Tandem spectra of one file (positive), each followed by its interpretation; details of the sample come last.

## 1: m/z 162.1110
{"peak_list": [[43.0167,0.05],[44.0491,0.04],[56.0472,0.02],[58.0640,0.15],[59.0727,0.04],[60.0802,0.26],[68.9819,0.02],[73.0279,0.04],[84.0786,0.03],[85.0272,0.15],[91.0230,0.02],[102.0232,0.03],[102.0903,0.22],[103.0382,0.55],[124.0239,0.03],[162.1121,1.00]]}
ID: Ion formula C7H16NO3+; adduct and structure open. Likely class: Organonitrogen compounds. Retention time: 25 s.
Peak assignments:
  43.0167 C2H3O+
  44.0491 C2H6N+
  58.0640 C3H8N+
  60.0802 C3H10N+
  73.0279 C3H5O2+
  85.0272 C4H5O2+
  102.0903 C5H12NO+
  103.0382 C4H7O3+
  162.1121 C7H16NO3+ (precursor)

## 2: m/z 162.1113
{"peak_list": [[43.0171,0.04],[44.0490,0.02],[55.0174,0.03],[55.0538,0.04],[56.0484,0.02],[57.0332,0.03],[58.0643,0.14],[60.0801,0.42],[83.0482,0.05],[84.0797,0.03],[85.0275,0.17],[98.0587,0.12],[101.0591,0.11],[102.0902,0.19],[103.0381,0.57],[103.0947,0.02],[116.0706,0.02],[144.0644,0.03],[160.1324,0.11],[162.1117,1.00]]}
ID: [M+H]+ of C7H15NO3. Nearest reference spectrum Carnitine, C[N+](C)(C)CC(O)CC(=O)[O-]; the fit is partial, so an isomer is as likely. (Organic nitrogen compounds > Organonitrogen compounds). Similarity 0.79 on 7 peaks. Retention time: 37 s.
Peak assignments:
  57.0332 C3H5O+
  58.0643 C3H8N+
  60.0801 C3H10N+
  85.0275 C4H5O2+
  102.0902 C5H12NO+
  103.0381 C4H7O3+
  162.1117 C7H16NO3+ (precursor)

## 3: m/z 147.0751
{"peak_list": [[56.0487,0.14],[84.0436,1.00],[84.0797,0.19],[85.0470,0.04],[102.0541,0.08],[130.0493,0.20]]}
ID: Glutamine, C5H10N2O3, [M+H]+, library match (level 2). SMILES NC(=O)CCC(N)C(=O)O. Class: Organic acids and derivatives / Carboxylic acids and derivatives. Retention time: 28 s.
Peak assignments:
  56.0487 C3H6N+
  84.0436 C4H6NO+
  102.0541 C4H8NO2+
  130.0493 C5H8NO3+

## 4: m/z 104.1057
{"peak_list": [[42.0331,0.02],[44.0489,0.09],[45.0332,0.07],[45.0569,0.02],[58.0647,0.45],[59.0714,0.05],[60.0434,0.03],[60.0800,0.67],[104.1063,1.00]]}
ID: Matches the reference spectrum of Choline. Formula C5H14NO, ion [M]+, structure C[N+](C)(C)CCO. Compound class: Organonitrogen compounds. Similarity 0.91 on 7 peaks. Retention time: 30 s.
Peak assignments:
  42.0331 C2H4N+
  44.0489 C2H6N+
  45.0332 C2H5O+
  58.0647 C3H8N+ dimethyliminium
  60.0800 C3H10N+ protonated trimethylamine
  104.1063 C5H14NO+ (precursor)

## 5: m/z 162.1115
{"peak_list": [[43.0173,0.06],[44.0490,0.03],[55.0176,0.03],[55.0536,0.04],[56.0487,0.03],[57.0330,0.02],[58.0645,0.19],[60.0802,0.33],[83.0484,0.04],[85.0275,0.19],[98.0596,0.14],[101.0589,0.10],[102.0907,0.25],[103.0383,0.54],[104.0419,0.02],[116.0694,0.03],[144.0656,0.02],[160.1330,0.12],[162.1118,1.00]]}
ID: Ion formula C7H16NO3+; adduct and structure open. Likely class: Organonitrogen compounds. Retention time: 39 s.
Peak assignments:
  43.0173 C2H3O+
  44.0490 C2H6N+
  55.0176 C3H3O+
  55.0536 C4H7+
  56.0487 C3H6N+
  57.0330 C3H5O+
  58.0645 C3H8N+
  60.0802 C3H10N+
  83.0484 C5H7O+
  85.0275 C4H5O2+
  98.0596 C5H8NO+
  101.0589 C5H9O2+
  102.0907 C5H12NO+
  103.0383 C4H7O3+
  116.0694 C5H10NO2+
  162.1118 C7H16NO3+ (precursor)

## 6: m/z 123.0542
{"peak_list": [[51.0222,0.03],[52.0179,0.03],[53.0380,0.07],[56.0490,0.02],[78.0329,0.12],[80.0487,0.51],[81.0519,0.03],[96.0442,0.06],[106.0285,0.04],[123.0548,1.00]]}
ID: Putatively Nicotinamide (C6H6N2O, [M+H]+): NC(=O)c1cccnc1. (Pyridines and derivatives). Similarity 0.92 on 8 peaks. Retention time: 43 s.
Peak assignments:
  51.0222 C4H3+
  52.0179 C3H2N+
  53.0380 C4H5+
  78.0329 C5H4N+
  80.0487 C5H6N+
  96.0442 C5H6NO+
  106.0285 C6H4NO+
  123.0548 C6H7N2O+ (precursor)

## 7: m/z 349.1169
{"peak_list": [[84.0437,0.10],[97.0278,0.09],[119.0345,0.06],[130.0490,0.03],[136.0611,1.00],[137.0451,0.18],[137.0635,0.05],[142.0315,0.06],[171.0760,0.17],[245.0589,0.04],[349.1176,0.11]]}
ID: No confident match or formula. Retention time: 62 s.

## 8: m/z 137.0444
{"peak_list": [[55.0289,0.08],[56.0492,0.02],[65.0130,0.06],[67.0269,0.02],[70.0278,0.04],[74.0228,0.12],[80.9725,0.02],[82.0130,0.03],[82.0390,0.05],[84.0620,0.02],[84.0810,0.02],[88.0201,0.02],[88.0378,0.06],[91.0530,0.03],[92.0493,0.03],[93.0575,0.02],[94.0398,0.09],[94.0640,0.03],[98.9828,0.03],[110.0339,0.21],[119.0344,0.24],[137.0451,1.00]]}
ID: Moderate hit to Hypoxanthine, O=c1[nH]cnc2[nH]cnc12; C5H4N4O as [M+H]+. The formula is firmer than the structure. (Organoheterocyclic compounds / Imidazopyrimidines). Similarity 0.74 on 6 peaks. Retention time: 44 s.
Peak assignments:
  55.0289 C2H3N2+
  82.0390 C3H4N3+
  94.0398 C4H4N3+
  110.0339 C4H4N3O+
  119.0344 C5H3N4+
  137.0451 C5H5N4O+ (precursor)

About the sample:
Sample origin: Mus musculus
Instrument: impact II
Material: liver
Method: reversed-phase C18, positive mode, Impact II QTOF
Title: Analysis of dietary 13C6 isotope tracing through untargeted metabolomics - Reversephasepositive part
Keywords: Kidney
Accession: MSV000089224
